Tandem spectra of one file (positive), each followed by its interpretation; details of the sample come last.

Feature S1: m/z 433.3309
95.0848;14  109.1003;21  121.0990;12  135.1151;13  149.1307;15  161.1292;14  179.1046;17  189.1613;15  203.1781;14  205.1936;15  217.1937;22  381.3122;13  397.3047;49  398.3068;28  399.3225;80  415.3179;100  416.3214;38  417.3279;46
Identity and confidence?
Main product ions: 415.3179 C27H43O3+, 397.3047 C27H41O2+, 179.1046 C11H15O2+, 109.1003 C8H13+. Ion formula C27H45O4+; adduct and structure open. (p = 0.95). RT = 9.8 min

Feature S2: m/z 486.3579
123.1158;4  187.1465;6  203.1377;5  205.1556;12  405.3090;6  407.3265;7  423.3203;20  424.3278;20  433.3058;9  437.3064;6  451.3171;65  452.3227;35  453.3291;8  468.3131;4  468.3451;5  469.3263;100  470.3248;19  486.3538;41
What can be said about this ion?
Fragment formulas: 469.3263 C30H45O4+, 451.3171 C30H43O3+, 423.3203 C29H43O2+. Likely formula C30H44O4 ([M+NH4]+, ion C30H48NO4+). (p = 0.91). RT = 9.9 min

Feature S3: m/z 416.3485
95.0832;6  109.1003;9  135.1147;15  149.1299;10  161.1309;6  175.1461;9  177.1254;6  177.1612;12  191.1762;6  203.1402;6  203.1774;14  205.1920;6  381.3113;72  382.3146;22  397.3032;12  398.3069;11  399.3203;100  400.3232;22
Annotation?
Likely formula C27H42O2 ([M+NH4]+, ion C27H46NO2+). (p = 0.91). RT = 9.9 min

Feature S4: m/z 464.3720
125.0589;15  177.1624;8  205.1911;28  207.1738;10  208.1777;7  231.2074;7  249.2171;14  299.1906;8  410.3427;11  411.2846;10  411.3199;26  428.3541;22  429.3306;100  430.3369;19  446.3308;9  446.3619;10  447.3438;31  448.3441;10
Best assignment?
Main product ions: 447.3438 C28H47O4+, 429.3306 C28H45O3+, 428.3541 C28H46NO2+. Ion formula C28H50NO4+; adduct and structure open. (p = 0.94). RT = 10.2 min

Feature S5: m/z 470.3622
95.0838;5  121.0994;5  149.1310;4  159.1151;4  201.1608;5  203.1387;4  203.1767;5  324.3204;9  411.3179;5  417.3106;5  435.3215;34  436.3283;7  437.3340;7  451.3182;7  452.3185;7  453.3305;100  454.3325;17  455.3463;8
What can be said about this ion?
Fragments: 453.3305 C30H45O3+, 435.3215 C30H43O2+. Likely formula C30H44O3 ([M+NH4]+, ion C30H48NO3+). (p = 0.95). RT = 10.9 min

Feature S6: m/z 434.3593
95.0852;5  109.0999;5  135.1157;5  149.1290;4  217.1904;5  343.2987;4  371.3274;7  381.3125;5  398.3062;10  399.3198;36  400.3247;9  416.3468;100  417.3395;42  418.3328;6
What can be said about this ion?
Ion formula C27H48NO3+; adduct and structure open. (p = 1.00). RT = 10.9 min

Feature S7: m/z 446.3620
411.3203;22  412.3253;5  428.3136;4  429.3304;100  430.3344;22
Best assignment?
Main product ions: 429.3304 C28H45O3+, 411.3203 C28H43O2+. Likely formula C28H44O3 ([M+NH4]+, ion C28H48NO3+). (p = 0.97). RT = 11.4 min

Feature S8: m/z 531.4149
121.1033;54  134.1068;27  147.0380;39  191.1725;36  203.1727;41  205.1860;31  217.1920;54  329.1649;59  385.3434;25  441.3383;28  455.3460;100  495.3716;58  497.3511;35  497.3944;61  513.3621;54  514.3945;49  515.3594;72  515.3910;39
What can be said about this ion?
Ion formula C32H55N2O4+; adduct and structure open. This ion alone may not settle the call. (p = 0.92). RT = 13.3 min

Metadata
Organism or sample type: Euphorbia platyclada
Acquired on: Maxis II q-TOF
Study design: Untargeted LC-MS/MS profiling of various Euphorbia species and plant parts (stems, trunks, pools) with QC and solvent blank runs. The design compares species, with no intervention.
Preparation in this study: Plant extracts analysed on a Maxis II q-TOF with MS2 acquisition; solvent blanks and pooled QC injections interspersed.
Study: Various plant parts
Tags: Euphorbia, LC-MS
MassIVE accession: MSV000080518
